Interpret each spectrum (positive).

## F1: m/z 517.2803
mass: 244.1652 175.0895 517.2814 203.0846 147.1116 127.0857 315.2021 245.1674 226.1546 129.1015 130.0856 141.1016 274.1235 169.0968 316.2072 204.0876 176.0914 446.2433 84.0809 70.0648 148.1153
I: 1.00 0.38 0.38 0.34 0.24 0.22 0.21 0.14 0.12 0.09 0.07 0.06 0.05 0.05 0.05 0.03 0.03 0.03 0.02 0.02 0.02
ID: Ion C22H41N6O6S+, likely [M+H]+ of C22H40N6O6S; structure open. Likely class: Polypeptides. Estimated probability 0.98. Eluted at 0.4 min.
Annotated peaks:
  127.0857 C6H11N2O+
  130.0856 C6H12NO2+
  141.1016 C7H13N2O+
  147.1116 C6H15N2O2+
  169.0968 C8H13N2O2+
  175.0895 C7H15N2OS+
Ranked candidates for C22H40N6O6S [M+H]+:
  CSCCC(NC(=O)C(C)N)C(=O)NC(C)C(=O)N1CCCC1C(=O)NC(CCCCN)C(=O)O (in silico), p=0.19
  something else, p=0.81

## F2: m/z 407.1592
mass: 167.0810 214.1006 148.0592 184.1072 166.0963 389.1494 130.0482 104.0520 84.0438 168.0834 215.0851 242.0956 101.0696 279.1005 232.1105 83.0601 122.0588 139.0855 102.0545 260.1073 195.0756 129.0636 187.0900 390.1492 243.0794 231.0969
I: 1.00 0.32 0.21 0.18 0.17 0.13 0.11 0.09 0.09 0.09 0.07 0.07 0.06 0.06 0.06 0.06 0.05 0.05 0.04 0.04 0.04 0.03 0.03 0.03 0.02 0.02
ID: Ion C15H27N4O7S+, likely [M+H]+ of C15H26N4O7S; structure open. Estimated probability 0.99. Eluted at 0.4 min.
Annotated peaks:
  83.0601 C4H7N2+
  84.0438 C4H6NO+
  101.0696 C4H9N2O+
  102.0545 C4H8NO2+
  104.0520 C4H10NS+
  122.0588 C7H8NO+
  130.0482 C5H8NO3+
  139.0855 C7H11N2O+
  148.0592 C5H10NO4+
  166.0963 C8H12N3O+
  167.0810 C8H11N2O2+
  184.1072 C8H14N3O2+
  389.1494 C15H25N4O6S+ (H2O lost)
Ranked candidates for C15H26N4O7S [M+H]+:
  Gln-Met-Glu, CSCCC(NC(=O)C(N)CCC(N)=O)C(=O)NC(CCC(=O)O)C(=O)O, p=0.47
  something else, p=0.53

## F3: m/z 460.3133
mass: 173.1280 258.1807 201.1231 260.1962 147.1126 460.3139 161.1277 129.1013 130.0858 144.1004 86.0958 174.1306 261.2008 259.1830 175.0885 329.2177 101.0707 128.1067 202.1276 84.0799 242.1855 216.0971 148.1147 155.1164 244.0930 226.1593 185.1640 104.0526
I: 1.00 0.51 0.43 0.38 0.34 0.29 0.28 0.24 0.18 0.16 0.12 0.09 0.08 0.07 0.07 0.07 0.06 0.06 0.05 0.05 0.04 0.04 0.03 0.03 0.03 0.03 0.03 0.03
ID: Ion C21H42N5O6+, likely [M+H]+ of C21H41N5O6; structure open. Likely class: Polypeptides. Estimated probability 0.96. Eluted at 0.5 min.
Annotated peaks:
  84.0799 C5H10N+
  86.0958 C5H12N+
  101.0707 C4H9N2O+
  128.1067 C7H14NO+
  130.0858 C6H12NO2+
  144.1004 C7H14NO2+
  147.1126 C6H15N2O2+
  161.1277 C7H17N2O2+
  173.1280 C8H17N2O2+
  258.1807 C12H24N3O3+
  260.1962 C12H26N3O3+
Ranked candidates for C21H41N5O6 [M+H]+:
  CC(C)CC(NC(=O)C(NC(=O)C(N)C(C)O)C(C)C)C(=O)NC(CCCCN)C(=O)O (in silico), p=0.07
  CCC(C)C(NC(=O)C(NC(=O)C(N)C(C)O)C(C)C)C(=O)NC(CCCCN)C(=O)O (in silico), p=0.03
  something else, p=0.90

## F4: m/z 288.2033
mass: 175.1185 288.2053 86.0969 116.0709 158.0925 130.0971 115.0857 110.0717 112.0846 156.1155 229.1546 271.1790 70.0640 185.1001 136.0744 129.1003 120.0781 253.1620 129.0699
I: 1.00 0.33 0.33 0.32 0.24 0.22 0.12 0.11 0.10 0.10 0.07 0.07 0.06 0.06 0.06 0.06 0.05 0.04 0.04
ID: C12H25N5O3, [M+H]+: isoleucylarginine or an isomer (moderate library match). C(CCC(NC(=O)C(N)C(C)CC)C(=O)O)N=C(N)N. Class: Carboxylic acids and derivatives. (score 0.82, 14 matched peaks). Eluted at 0.7 min.
Annotated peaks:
  70.0640 C4H8N+
  86.0969 C5H12N+
  112.0846 C5H10N3+
  115.0857 C5H11N2O+
  116.0709 C5H10NO2+
  130.0971 C5H12N3O+
  185.1001 C7H13N4O2+
  229.1546 C11H21N2O3+ (CH5N3 lost)
  253.1620 C12H21N4O2+ (H2O + NH3 lost)

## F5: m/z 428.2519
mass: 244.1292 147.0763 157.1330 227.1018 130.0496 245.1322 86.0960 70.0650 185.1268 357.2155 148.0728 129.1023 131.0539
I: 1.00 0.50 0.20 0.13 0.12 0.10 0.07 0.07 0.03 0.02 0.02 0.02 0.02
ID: Ion C19H34N5O6+, likely [M+H]+ of C19H33N5O6; structure open. Estimated probability 0.98. Eluted at 1.2 min.
Annotated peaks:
  70.0650 C4H8N+
  86.0960 C5H12N+
  130.0496 C5H8NO3+
  147.0763 C5H11N2O3+
  157.1330 C8H17N2O+
  244.1292 C10H18N3O4+
Ranked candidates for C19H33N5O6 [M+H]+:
  CCC(C)C(NC(=O)C(C)N)C(=O)N1CCCC1C(=O)NC(CCC(N)=O)C(=O)O (in silico), p=0.10
  CC(C)CC(NC(=O)C(C)N)C(=O)N1CCCC1C(=O)NC(CCC(N)=O)C(=O)O (in silico), p=0.07
  something else, p=0.83

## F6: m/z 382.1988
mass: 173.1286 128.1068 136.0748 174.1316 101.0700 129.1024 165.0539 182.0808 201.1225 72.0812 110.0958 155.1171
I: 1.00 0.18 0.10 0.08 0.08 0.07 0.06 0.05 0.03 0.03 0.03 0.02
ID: Ion C18H28N3O6+, likely [M+H]+ of C18H27N3O6; structure open. Estimated probability 0.99. Eluted at 1.2 min.
Annotated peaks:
  101.0700 C4H9N2O+
  128.1068 C7H14NO+
  136.0748 C8H10NO+
  165.0539 C9H9O3+
  173.1286 C8H17N2O2+
  182.0808 C9H12NO3+
Ranked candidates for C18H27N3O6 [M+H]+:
  Thr-Val-Tyr, CC(C)C(NC(=O)C(N)C(C)O)C(=O)NC(Cc1ccc(O)cc1)C(=O)O, p=0.50
  something else, p=0.50

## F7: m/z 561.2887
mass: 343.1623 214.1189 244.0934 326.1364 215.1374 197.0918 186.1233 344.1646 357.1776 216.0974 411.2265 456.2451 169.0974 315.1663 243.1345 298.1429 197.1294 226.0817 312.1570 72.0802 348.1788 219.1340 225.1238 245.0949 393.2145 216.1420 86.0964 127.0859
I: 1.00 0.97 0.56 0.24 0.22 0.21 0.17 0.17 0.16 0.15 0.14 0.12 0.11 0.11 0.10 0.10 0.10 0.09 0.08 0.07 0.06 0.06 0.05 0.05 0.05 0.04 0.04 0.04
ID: Ion C23H41N6O10+, likely [M+H]+ of C23H40N6O10; structure open. Likely class: Carboxylic acids and derivatives. Estimated probability 1.00. Eluted at 1.2 min.
Annotated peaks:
  72.0802 C4H10N+
  86.0964 C5H12N+
  127.0859 C6H11N2O+
  169.0974 C8H13N2O2+
  197.1294 C15H17+
  215.1374 C10H19N2O3+
  244.0934 C14H14NO3+
  298.1429 C18H20NO3+
  315.1663 C13H23N4O5+
  348.1788 C19H26NO5+
  357.1776 C20H25N2O4+
Ranked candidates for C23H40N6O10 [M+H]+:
  CCC(C)C(NC(=O)C(CCC(=O)O)NC(=O)C(CC(N)=O)NC(=O)C(N)C(C)C)C(=O)NC(CO)C(=O)O (in silico), p=0.15
  something else, p=0.85

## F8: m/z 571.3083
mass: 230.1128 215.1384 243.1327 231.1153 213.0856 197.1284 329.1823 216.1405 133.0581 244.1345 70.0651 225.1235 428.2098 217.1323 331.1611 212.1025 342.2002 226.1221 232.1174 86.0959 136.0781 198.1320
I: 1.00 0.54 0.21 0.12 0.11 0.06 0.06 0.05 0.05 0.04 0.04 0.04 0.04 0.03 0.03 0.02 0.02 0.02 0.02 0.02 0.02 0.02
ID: Ion C25H43N6O9+, likely [M+H]+ of C25H42N6O9; structure open. Likely class: Polypeptides. Estimated probability 0.98. Eluted at 2.6 min.
Annotated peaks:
  70.0651 C4H8N+
Ranked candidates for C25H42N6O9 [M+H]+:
  CCC(C)C(NC(=O)C(N)CCC(=O)O)C(=O)NC(C(=O)N1CCCC1C(=O)NC(CC(N)=O)C(=O)O)C(C)C, p=0.49
  something else, p=0.51

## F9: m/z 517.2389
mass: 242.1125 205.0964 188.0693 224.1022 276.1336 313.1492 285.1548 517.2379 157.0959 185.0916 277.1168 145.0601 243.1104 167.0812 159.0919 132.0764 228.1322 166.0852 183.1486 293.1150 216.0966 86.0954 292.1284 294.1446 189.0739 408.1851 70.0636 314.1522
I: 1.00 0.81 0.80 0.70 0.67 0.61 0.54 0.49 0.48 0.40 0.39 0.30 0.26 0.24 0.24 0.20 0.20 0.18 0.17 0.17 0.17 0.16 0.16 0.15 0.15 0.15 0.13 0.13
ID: Ion C24H33N6O7+, likely [M+H]+ of C24H32N6O7; structure open. Likely class: Polypeptides. Estimated probability 0.93. Eluted at 2.7 min.
Annotated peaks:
  70.0636 C4H8N+
  86.0954 C5H12N+
  132.0764 C4H10N3O2+
  145.0601 C5H9N2O3+
  157.0959 C7H13N2O2+
  159.0919 C10H11N2+
  166.0852 C9H12NO2+
  167.0812 C8H11N2O2+
  183.1486 C10H19N2O+
  185.0916 C8H13N2O3+
  188.0693 C11H10NO2+
  205.0964 C11H13N2O2+
  216.0966 C8H14N3O4+
  228.1322 C10H18N3O3+
  243.1104 C14H15N2O2+
  517.2379 C24H33N6O7+ precursor
Ranked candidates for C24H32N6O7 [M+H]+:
  CC(NC(=O)CNC(=O)C(CO)NC(=O)C1CCCN1)C(=O)NC(Cc1c[nH]c2ccccc12)C(=O)O (in silico), p=0.23
  something else, p=0.77

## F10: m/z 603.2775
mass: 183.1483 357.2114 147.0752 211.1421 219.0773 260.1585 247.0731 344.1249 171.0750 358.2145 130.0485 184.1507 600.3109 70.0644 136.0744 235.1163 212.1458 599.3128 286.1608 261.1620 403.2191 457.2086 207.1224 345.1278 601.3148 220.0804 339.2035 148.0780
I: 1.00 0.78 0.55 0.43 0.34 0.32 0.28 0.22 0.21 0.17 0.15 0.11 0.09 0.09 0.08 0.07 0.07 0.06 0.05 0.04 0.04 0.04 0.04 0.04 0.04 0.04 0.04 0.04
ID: Ion C25H43N6O9S+, likely [M+H]+ of C25H42N6O9S; structure open. Likely class: Polypeptides. Estimated probability 0.96. Eluted at 2.8 min.
Annotated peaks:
  70.0644 C4H8N+
  130.0485 C5H8NO3+
  136.0744 C8H10NO+
  147.0752 C5H11N2O3+
  171.0750 C7H11N2O3+
  183.1483 C10H19N2O+
  211.1421 C11H19N2O2+
  260.1585 C11H22N3O4+
  344.1249 C14H22N3O5S+
Ranked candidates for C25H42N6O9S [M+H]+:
  CSCCC(NC(=O)C(N)CC(=O)O)C(=O)N1CCCC1C(=O)NC(CC(C)C)C(=O)NC(CCC(N)=O)C(=O)O (in silico), p=0.07
  CCC(C)C(NC(=O)C1CCCN1C(=O)C(CCSC)NC(=O)C(N)CC(=O)O)C(=O)NC(CCC(N)=O)C(=O)O (in silico), p=0.04
  something else, p=0.89

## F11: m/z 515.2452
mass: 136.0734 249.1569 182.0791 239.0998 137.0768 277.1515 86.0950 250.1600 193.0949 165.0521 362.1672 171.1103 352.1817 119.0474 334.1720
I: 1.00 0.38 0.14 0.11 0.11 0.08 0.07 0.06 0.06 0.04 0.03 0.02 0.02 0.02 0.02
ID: Ion C26H35N4O7+, likely [M+H]+ of C26H34N4O7; structure open. Likely class: Polypeptides. Estimated probability 0.98. Eluted at 3.0 min.
Annotated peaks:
  86.0950 C5H12N+
  136.0734 C8H10NO+
  182.0791 C9H12NO3+
  193.0949 C10H13N2O2+
  239.0998 C11H15N2O4+
  249.1569 C14H21N2O2+
  277.1515 C15H21N2O3+
Ranked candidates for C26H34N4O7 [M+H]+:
  CC(C)CC(NC(=O)C(N)Cc1ccc(O)cc1)C(=O)NCC(=O)NC(Cc1ccc(O)cc1)C(=O)O (in silico), p=0.20
  something else, p=0.80

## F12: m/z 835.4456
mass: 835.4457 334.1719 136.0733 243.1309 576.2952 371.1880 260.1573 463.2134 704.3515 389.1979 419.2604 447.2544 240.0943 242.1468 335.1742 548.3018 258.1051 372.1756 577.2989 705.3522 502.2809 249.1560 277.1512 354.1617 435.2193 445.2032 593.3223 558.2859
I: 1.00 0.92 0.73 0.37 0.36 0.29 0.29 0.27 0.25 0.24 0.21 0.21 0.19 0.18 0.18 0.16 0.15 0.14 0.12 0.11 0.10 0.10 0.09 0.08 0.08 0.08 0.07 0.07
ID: Ion C39H63N8O12+, likely [M+H]+ of C39H62N8O12; structure open. Estimated probability 0.97. Eluted at 3.7 min.
Annotated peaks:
  136.0733 C8H10NO+
  242.1468 C11H20N3O3+
  835.4457 C39H63N8O12+ precursor

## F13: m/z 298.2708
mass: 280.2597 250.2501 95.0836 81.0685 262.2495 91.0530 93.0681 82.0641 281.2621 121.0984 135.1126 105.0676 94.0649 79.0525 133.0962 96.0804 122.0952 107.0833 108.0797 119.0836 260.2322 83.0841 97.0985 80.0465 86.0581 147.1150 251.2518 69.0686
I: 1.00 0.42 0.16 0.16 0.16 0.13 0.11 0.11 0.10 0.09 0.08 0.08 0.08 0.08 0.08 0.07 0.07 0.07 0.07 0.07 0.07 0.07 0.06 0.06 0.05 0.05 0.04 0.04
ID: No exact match. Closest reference: SPB 17:1;O2 ([M+H]+ 286.2741), shifted by +12.0000 (+C). (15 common, 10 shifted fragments) That gives C18H35NO2 ([M+H]+). The scaffold is a hypothesis. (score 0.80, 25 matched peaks). Eluted at 5.9 min.
Annotated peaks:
  79.0525 C6H7+
  81.0685 C6H9+
  82.0641 C5H8N+
  83.0841 C6H11+
  86.0581 C4H8NO+
  91.0530 C7H7+
  93.0681 C7H9+
  94.0649 C6H8N+
  95.0836 C7H11+
  96.0804 C6H10N+
  97.0985 C7H13+
  105.0676 C8H9+
  107.0833 C8H11+
  108.0797 C7H10N+
  119.0836 C9H11+
  121.0984 C9H13+
  122.0952 C8H12N+
  147.1150 C11H15+
  250.2501 C17H32N+ (CH4O2 lost)
  262.2495 C18H32N+ (2 H2O lost)
  280.2597 C18H34NO+ (H2O lost)

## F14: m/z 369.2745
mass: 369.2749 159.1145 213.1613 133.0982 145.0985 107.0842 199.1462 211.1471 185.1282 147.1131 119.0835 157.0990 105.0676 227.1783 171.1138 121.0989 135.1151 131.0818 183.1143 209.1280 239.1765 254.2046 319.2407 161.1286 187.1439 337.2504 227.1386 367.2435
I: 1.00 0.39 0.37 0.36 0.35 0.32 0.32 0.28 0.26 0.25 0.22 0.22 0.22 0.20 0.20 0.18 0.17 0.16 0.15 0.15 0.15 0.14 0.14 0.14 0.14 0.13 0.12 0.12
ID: The ion is C25H37O2+. Likely class: Steroids and steroid derivatives. Estimated probability 1.00. Eluted at 6.0 min.
Annotated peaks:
  105.0676 C8H9+
  107.0842 C8H11+
  119.0835 C9H11+
  121.0989 C9H13+
  133.0982 C10H13+
  135.1151 C10H15+
  145.0985 C11H13+
  157.0990 C12H13+
  159.1145 C12H15+
  171.1138 C13H15+
  183.1143 C14H15+
  199.1462 C15H19+
  209.1280 C16H17+
  211.1471 C16H19+
  213.1613 C16H21+
  227.1386 C16H19O+
  227.1783 C17H23+
  239.1765 C18H23+
  319.2407 C24H31+ (CH6O2 lost)
  337.2504 C24H33O+ (CH4O lost)
  369.2749 C25H37O2+ precursor

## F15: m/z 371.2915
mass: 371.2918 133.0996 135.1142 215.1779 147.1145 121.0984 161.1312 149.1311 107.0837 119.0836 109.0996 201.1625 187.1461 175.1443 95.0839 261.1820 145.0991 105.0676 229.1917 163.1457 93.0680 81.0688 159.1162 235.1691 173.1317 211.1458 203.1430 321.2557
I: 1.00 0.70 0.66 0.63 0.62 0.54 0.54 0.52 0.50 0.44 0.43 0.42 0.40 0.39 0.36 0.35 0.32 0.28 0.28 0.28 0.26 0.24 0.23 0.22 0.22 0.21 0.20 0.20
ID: The ion is C25H39O2+. Likely class: Steroids and steroid derivatives. Estimated probability 1.00. Eluted at 7.0 min.
Annotated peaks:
  81.0688 C6H9+
  93.0680 C7H9+
  95.0839 C7H11+
  105.0676 C8H9+
  107.0837 C8H11+
  109.0996 C8H13+
  119.0836 C9H11+
  121.0984 C9H13+
  133.0996 C10H13+
  135.1142 C10H15+
  145.0991 C11H13+
  147.1145 C11H15+
  149.1311 C11H17+
  159.1162 C12H15+
  161.1312 C12H17+
  163.1457 C12H19+
  173.1317 C13H17+
  175.1443 C13H19+
  187.1461 C14H19+
  201.1625 C15H21+
  203.1430 C14H19O+
  211.1458 C16H19+
  215.1779 C16H23+
  229.1917 C17H25+
  235.1691 C15H23O2+
  261.1820 C17H25O2+
  321.2557 C24H33+ (CH6O2 lost)
  371.2918 C25H39O2+ precursor

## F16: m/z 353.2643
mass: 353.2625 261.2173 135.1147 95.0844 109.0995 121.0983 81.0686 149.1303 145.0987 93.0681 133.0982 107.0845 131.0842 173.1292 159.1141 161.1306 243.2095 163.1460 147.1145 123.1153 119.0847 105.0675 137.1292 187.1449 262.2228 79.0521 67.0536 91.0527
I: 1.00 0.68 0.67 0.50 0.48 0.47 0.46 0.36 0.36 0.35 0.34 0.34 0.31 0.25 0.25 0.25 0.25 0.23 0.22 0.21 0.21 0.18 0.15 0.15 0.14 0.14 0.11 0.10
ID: Level 3: related to MG 18:2, with -H2 (-2.0157 Da). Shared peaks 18, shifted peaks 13. Formula C21H36O4, [M+H]+. Most simply two fewer hydrogens (one more ring or double bond), position undetermined. Treat the relationship as a lead only. Eluted at 7.2 min.
Annotated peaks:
  79.0521 C6H7+
  81.0686 C6H9+
  91.0527 C7H7+
  93.0681 C7H9+
  95.0844 C7H11+
  105.0675 C8H9+
  107.0845 C8H11+
  109.0995 C8H13+
  119.0847 C9H11+
  121.0983 C9H13+
  123.1153 C9H15+
  131.0842 C10H11+
  133.0982 C10H13+
  135.1147 C10H15+
  137.1292 C10H17+
  145.0987 C11H13+
  147.1145 C11H15+
  149.1303 C11H17+
  159.1141 C12H15+
  161.1306 C12H17+
  163.1460 C12H19+
  173.1292 C13H17+
  187.1449 C14H19+
  243.2095 C18H27+
  261.2173 C18H29O+ (C3H8O3 lost)
  353.2625 C21H37O4+ precursor

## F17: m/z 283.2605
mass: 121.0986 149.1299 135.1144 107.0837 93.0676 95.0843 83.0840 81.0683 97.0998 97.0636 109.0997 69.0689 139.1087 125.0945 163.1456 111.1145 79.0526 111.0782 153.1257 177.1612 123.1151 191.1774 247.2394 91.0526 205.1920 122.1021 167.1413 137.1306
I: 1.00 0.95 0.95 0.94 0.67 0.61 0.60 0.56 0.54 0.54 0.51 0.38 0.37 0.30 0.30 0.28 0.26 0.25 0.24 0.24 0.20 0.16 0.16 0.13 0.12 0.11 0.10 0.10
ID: Ion C18H35O2+, likely [M+H]+ of C18H34O2; structure open. Estimated probability 0.86. Eluted at 7.2 min.
Annotated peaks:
  69.0689 C5H9+
  79.0526 C6H7+
  81.0683 C6H9+
  83.0840 C6H11+
  91.0526 C7H7+
  93.0676 C7H9+
  95.0843 C7H11+
  97.0636 C6H9O+
  97.0998 C7H13+
  107.0837 C8H11+
  109.0997 C8H13+
  111.0782 C7H11O+
  111.1145 C8H15+
  121.0986 C9H13+
  123.1151 C9H15+
  125.0945 C8H13O+
  135.1144 C10H15+
  137.1306 C10H17+
  139.1087 C9H15O+
  149.1299 C11H17+
  153.1257 C10H17O+
  167.1413 C11H19O+
  205.1920 C15H25+ (C3H10O2 lost)
  247.2394 C18H31+ (2 H2O lost)

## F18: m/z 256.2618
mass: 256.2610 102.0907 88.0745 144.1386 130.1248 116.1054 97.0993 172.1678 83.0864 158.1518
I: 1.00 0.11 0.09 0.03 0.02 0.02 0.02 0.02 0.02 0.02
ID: [M+H]+ of C16H33NO. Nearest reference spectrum Palmitamide, CCCCCCCCCCCCCCCC(N)=O; the fit is partial, so an isomer is as likely. In shorthand, FA 16:0 amide. Chain, branch and double-bond positions are not determined. (Lipids and lipid-like molecules > Fatty Acyls). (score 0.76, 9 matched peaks). Eluted at 7.8 min.
Annotated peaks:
  83.0864 C6H11+
  88.0745 C4H10NO+
  97.0993 C7H13+
  102.0907 C5H12NO+
  116.1054 C6H14NO+
  144.1386 C8H18NO+
  158.1518 C9H20NO+ (C7H14 lost)
  172.1678 C10H22NO+ (C6H12 lost)
  256.2610 C16H34NO+ precursor

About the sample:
Species: Mus musculus
Mass spectrometer: impact
Sample: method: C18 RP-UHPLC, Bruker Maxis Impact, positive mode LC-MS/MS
Keywords: GNPS, Metabolomics, mus musculus
